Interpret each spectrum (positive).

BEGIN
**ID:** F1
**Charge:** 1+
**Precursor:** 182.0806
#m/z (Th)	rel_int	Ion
91.0546	100.0	C7H7+ benzyl/tropylium
92.0567	7.2
95.0487	39.8	C6H7O+ (C3H5NO2 lost)
96.0532	4.4
103.0533	4.2
107.0489	27.4	C7H7O+ hydroxybenzyl
109.0649	10.5	C7H9O+ (C2H3NO2 lost)
118.0626	4.6
119.0488	69.3	C8H7O+ (CH5NO2 lost)
120.0527	12.7
123.0435	46.2	C7H7O2+ (C2H5NO lost)
124.0462	3.1
134.0608	3.7
136.0756	50.9	C8H10NO+ tyrosine immonium
137.0557	4.3
137.0768	6.0
147.0436	7.7	C9H7O2+ (H2O + NH3 lost)
END
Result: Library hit: Tyrosine; C9H11NO3; [M+H]+; C(N)(Cc1ccc(O)cc1)C(=O)O. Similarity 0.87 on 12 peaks. Elutes at 21 s.

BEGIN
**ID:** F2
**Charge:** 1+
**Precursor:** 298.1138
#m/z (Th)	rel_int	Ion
135.0291	25.2
136.0764	9.0
152.0110	8.4
152.0553	100.0
153.0430	15.5
153.0589	22.3
161.0775	5.8
180.0635	6.6
185.9314	9.4
188.0490	6.1
191.0888	7.9
192.0508	9.4	C7H6N5O2+
192.0747	8.0
204.1013	5.8
205.0009	6.3
212.0949	7.5
218.0757	9.8	C7H12N3O5+ (C4H4N2 lost)
219.9997	7.9
233.0951	7.9
253.0467	6.0
256.1067	6.6
281.1180	8.5
END
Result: The ion is C11H16N5O5+. (p = 0.96). Elutes at 27 s.

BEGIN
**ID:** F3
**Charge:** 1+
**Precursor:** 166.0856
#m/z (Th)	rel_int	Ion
91.0555	7.9
93.0686	4.2	C7H9+ (C2H3NO2 lost)
102.0478	3.1
103.0543	100.0	C8H7+ (CH5NO2 lost)
104.0585	11.1
119.0740	5.8
120.0802	88.9	C8H10N+ phenylalanine immonium
121.0834	9.4
END
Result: C9H11NO2, seen as [M+H]+. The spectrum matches Phenylalanine, NC(Cc1ccccc1)C(=O)O (MSI level 2). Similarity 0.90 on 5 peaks. Elutes at 30 s.

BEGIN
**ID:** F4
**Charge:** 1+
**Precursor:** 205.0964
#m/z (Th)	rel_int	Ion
91.0537	10.2	C7H7+
115.0538	25.2	C9H7+ (C2H6N2O2 lost)
116.0471	3.2
116.0620	6.3
117.0571	16.7	C8H7N+•
118.0645	100.0	C8H8N+ (C3H5NO2 lost)
119.0671	10.6
130.0640	24.5	C9H8N+ indolylmethyl (quinolinium)
131.0691	7.5
132.0809	25.8	C9H10N+ (C2H3NO2 lost)
141.0542	3.3
142.0662	20.2
143.0722	63.7	C10H9N+•
144.0811	50.1	C10H10N+ (CH3NO2 lost)
145.0639	6.2
146.0597	63.5	C9H8NO+ (C2H5NO lost)
147.0619	16.9
159.0896	9.8
160.0909	4.1
170.0578	17.2
188.0695	14.6	C11H10NO2+ (NH3 lost)
END
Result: Putatively Tryptophan (C11H12N2O2, [M+H]+): NC(Cc1c[nH]c2ccccc12)C(=O)O. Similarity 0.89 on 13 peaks. Elutes at 50 s.

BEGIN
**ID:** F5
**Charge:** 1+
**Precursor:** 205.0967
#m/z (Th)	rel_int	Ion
91.0546	11.0	C7H7+
115.0531	30.5	C9H7+ (C2H6N2O2 lost)
116.0566	4.7
117.0593	16.5
118.0651	100.0	C8H8N+ (C3H5NO2 lost)
119.0693	5.8
127.0550	3.3
130.0646	22.3	C9H8N+ indolylmethyl (quinolinium)
132.0794	29.7	C9H10N+ (C2H3NO2 lost)
142.0650	24.2	C10H8N+ (CH5NO2 lost)
143.0726	48.5	C10H9N+•
144.0799	33.5	C10H10N+ (CH3NO2 lost)
145.0825	5.9
146.0588	49.4	C9H8NO+ (C2H5NO lost)
147.0637	6.0
159.0904	14.1	C10H11N2+ tryptophan immonium
160.0776	6.3
170.0582	15.4
171.0661	3.4
188.0689	12.9	C11H10NO2+ (NH3 lost)
END
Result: [M+H]+ of Tryptophan (C11H12N2O2); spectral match. NC(Cc1c[nH]c2ccccc12)C(=O)O. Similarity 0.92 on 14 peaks. Elutes at 51 s.

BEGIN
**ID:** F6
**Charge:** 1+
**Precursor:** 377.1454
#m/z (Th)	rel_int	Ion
172.0865	18.1	C10H10N3+
198.0654	4.6	C11H8N3O+
200.0804	10.0	C11H10N3O+
216.0746	20.1
217.0753	3.9
229.0783	3.2
243.0871	100.0	C12H11N4O2+
244.0859	10.4	C16H10N3+
285.1047	3.5
316.1265	4.0	C16H18N3O4+ (CH3NO2 lost)
319.1044	3.5
360.1412	3.5
377.1510	19.9
END
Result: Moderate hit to Riboflavin, Cc1cc2nc3c(O)nc(=O)nc-3n(CC(O)C(O)C(O)CO)c2cc1C; C17H20N4O6 as [M+H]+. The formula is firmer than the structure. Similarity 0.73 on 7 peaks. Elutes at 166 s.

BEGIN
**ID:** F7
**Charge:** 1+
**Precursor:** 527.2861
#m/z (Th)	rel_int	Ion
120.0802	65.9	C8H10N+
121.0841	3.7
136.0759	100.0	C8H10NO+
137.0780	10.0
147.0443	3.4
219.1489	11.7	C13H19N2O+
235.1420	40.3	C13H19N2O2+
235.1909	4.0	C13H23N4+
236.1468	19.6
263.1396	18.6	C17H17N3+•
264.1380	3.0
265.1546	49.2	C14H21N2O3+
266.1571	6.4
283.1441	25.9	C17H19N2O2+
311.1348	7.2	C13H19N4O5+
312.1347	4.4
365.1813	3.3
410.2031	3.9
428.2243	3.3
429.2579	3.8
481.2453	3.4
END
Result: Likely formula C28H38N4O6 ([M+H]+, ion C28H39N4O6+). (p = 0.98). Elutes at 244 s.
Candidates for C28H38N4O6 [M+H]+, with the chance of each: CC(C)C(N)C(=O)NC(Cc1ccc(O)cc1)C(=O)NC(Cc1ccccc1)C(=O)NC(C(=O)O)C(C)C (in silico), p=0.19; other, p=0.81

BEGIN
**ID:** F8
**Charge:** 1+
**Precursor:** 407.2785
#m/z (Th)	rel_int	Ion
105.0702	54.0	C8H9+
107.0840	34.8
133.1005	58.5	C10H13+
145.1008	52.7	C11H13+
147.1154	42.5	C11H15+
157.1006	61.5	C12H13+
159.1167	96.6	C12H15+
167.1058	47.9	C10H15O2+
173.1311	51.2	C13H17+
179.1057	100.0	C11H15O2+
185.1313	36.0	C14H17+
201.1633	58.7	C15H21+
211.1484	46.6	C16H19+
253.1940	41.1
271.2048	46.4	C19H27O+
283.2411	67.5	C21H31+
293.2247	58.9	C22H29+
311.2343	48.8	C22H31O+ (C2H8O4 lost)
335.2359	37.0	C24H31O+ (H8O4 lost)
353.2506	90.4
354.2480	38.6
371.2550	39.1	C24H35O3+ (2 H2O lost)
END
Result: Likely formula C24H38O5 ([M+H]+, ion C24H39O5+). (p = 0.96). Elutes at 251 s.

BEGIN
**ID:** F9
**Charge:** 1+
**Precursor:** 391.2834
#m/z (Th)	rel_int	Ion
105.0730	11.9
145.1012	75.4	C11H13+
147.1163	19.1	C11H15+
149.1319	13.4	C11H17+
159.1153	20.3	C12H15+
161.1298	14.4
171.1151	13.0
173.1306	12.8
185.1321	10.9	C14H17+
199.1495	20.2
200.1515	10.6
201.1626	33.8	C15H21+
213.1613	17.0
227.1797	10.5	C17H23+
241.1940	20.8	C18H25+
245.1523	20.1	C16H21O2+
255.1719	11.7
309.2576	100.0	C23H33+ (CH6O4 lost)
310.2593	34.1
319.2415	12.2	C24H31+ (H8O4 lost)
337.2485	32.6
355.2633	44.6	C24H35O2+ (2 H2O lost)
END
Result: [M+H]+ of C24H38O4. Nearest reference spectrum 12-Ketolithocholic acid, CC(CCC(=O)O)C1CCC2C3CCC4CC(O)CCC4(C)C3CC(=O)C12C; the fit is partial, so an isomer is as likely. Elutes at 339 s.

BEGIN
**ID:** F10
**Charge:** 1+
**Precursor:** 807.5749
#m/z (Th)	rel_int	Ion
413.2676	19.0	C26H37O4+
414.2703	5.6
415.2813	100.0
416.2846	23.3
417.2888	3.9
433.2924	29.3
434.2970	8.1
END
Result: The ion is C48H80NaO8+. (p = 1.00). Elutes at 359 s.

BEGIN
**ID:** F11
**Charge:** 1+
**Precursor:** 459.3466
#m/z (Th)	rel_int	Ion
121.1001	43.9	C9H13+
133.1022	23.4
145.0994	35.2
147.1197	23.5
149.1298	21.2
159.1138	21.8
161.1328	20.8	C12H17+
173.1328	27.1
175.1483	39.6	C13H19+
177.1609	59.7
187.1469	87.5	C14H19+
188.1490	23.8
189.1623	45.9	C14H21+
199.1470	18.6	C15H19+
201.1623	100.0	C15H21+
203.1788	43.9	C15H23+
205.1566	30.0
219.1704	19.7
229.1942	20.4	C17H25+
233.1512	76.5
247.1695	78.2	C16H23O2+
423.3259	22.2	C29H43O2+ (2 H2O lost)
END
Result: Likely formula C29H46O4 ([M+H]+, ion C29H47O4+). Class: Prenol lipids. (p = 0.97). Elutes at 398 s.

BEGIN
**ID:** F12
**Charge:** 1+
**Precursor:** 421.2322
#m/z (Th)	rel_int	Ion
144.0304	4.5
146.9805	46.0	C2H5NaO4P+
147.0447	4.4
149.0248	5.2
164.9899	4.3
181.0058	3.8
198.8774	3.7
203.0417	16.1
220.9965	3.9
221.0546	51.8	C6H15NaO5P+
222.0571	3.8
247.0070	3.9
248.9020	5.4
249.1585	4.0
296.9137	3.9
321.1433	79.7	C12H27NaO6P+
322.1492	13.3
332.9814	6.4
365.1274	4.1
377.2033	4.4	C16H35NaO6P+ (C2H4O lost)
378.2091	5.4
421.2304	100.0	C18H39NaO7P+ (precursor)
END
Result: Likely formula C18H39O7P ([M+Na]+, ion C18H39NaO7P+). Class: Organic phosphoric acids and derivatives. (p = 0.96). Elutes at 400 s.
Candidates for C18H39O7P [M+Na]+, with the chance of each: Tri(butoxyethyl)phosphate, CCCCOCCOP(=O)(OCCOCCCC)OCCOCCCC, p=0.17; other, p=0.83

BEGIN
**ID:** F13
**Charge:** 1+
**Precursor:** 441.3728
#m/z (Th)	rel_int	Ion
95.0853	60.4	C7H11+
107.0861	52.1
119.0847	41.0	C9H11+
121.1013	76.1	C9H13+
133.1028	45.9
135.1142	52.8
147.1151	56.0
149.1330	47.6
159.1164	50.7	C12H15+
161.1315	75.6	C12H17+
163.1468	57.9	C12H19+
173.1325	46.3	C13H17+
175.1476	59.4	C13H19+
177.1633	33.5	C13H21+
189.1637	41.9	C14H21+
201.1618	87.2
203.1780	100.0	C15H23+
215.1791	56.8	C16H23+
219.1743	39.1	C15H23O+
229.1942	93.6	C17H25+
247.2049	34.8	C17H27O+
423.3623	39.0	C30H47O+ (H2O lost)
END
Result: The ion is C30H49O2+. (p = 1.00). Elutes at 439 s.

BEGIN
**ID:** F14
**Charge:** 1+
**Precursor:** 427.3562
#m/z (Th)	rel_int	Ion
107.0844	18.8	C8H11+
109.1015	26.8	C8H13+
119.0835	23.7
133.1005	52.2	C10H13+
147.1142	21.2
149.1333	16.9
159.1176	31.7
161.1318	21.3	C12H17+
163.1488	19.7
173.1303	31.6
175.1465	64.8	C13H19+
177.1629	26.1	C13H21+
185.1346	15.1
187.1499	22.9
189.1623	68.0	C14H21+
201.1634	100.0	C15H21+
202.1646	19.3
203.1805	16.0
215.1789	45.7	C16H23+
229.1935	19.8	C17H25+
409.3454	30.9	C29H45O+ (H2O lost)
410.3503	17.6
END
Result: The ion is C29H47O2+. (p = 1.00). Elutes at 491 s.

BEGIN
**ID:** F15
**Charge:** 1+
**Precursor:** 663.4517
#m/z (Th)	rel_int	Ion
307.1078	3.6
327.0764	3.8	C18H16O4P+
383.1473	8.0
439.2021	24.6	C26H32O4P+
440.2020	3.7
495.2651	100.0	C30H40O4P+
496.2681	29.1
551.3268	48.7	C34H48O4P+
552.3257	18.7
553.3337	4.3
607.3868	17.6	C38H56O4P+ (C4H8 lost)
608.3925	6.8
663.4515	13.0	C42H64O4P+ (precursor)
END
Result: Putatively Tris(2,4-di-tert-butylphenyl)phosphate (C42H63O4P, [M+H]+): CC(C)(C)c1ccc(OP(=O)(Oc2ccc(C(C)(C)C)cc2C(C)(C)C)Oc2ccc(C(C)(C)C)cc2C(C)(C)C)c(C(C)(C)C)c1 Stereochemistry is not determined. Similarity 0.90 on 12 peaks. Elutes at 645 s.

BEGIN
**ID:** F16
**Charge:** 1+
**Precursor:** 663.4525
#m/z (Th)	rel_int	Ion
363.1760	4.4
383.1414	7.4
439.2033	34.8	C26H32O4P+
440.2038	11.0
495.2638	100.0	C30H40O4P+
496.2697	26.7
497.2727	9.5
551.3262	51.6	C34H48O4P+
552.3320	16.1
607.3890	23.9	C38H56O4P+ (C4H8 lost)
608.3884	11.3
663.4585	7.0	C42H64O4P+ (precursor)
END
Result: Level 2: Tris(2,4-di-tert-butylphenyl)phosphate | C42H63O4P | [M+H]+ | CC(C)(C)c1ccc(OP(=O)(Oc2ccc(C(C)(C)C)cc2C(C)(C)C)Oc2ccc(C(C)(C)C)cc2C(C)(C)C)c(C(C)(C)C)c1 Regioisomers cannot be ruled out by MS2. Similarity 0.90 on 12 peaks. Elutes at 646 s.

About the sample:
Organism: Mus musculus
Instrument: impact
Study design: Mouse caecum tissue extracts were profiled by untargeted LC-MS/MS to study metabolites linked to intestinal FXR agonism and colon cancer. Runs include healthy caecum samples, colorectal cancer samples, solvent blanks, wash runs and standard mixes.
Material: caecum tissue
Method: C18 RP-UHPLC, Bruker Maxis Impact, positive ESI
Extract: methanol-water (1:1)
Health: colorectal cancer
Data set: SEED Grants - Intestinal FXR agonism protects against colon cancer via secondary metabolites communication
Keywords: SEED Grants, Mouse, GNPS, Metabolomics
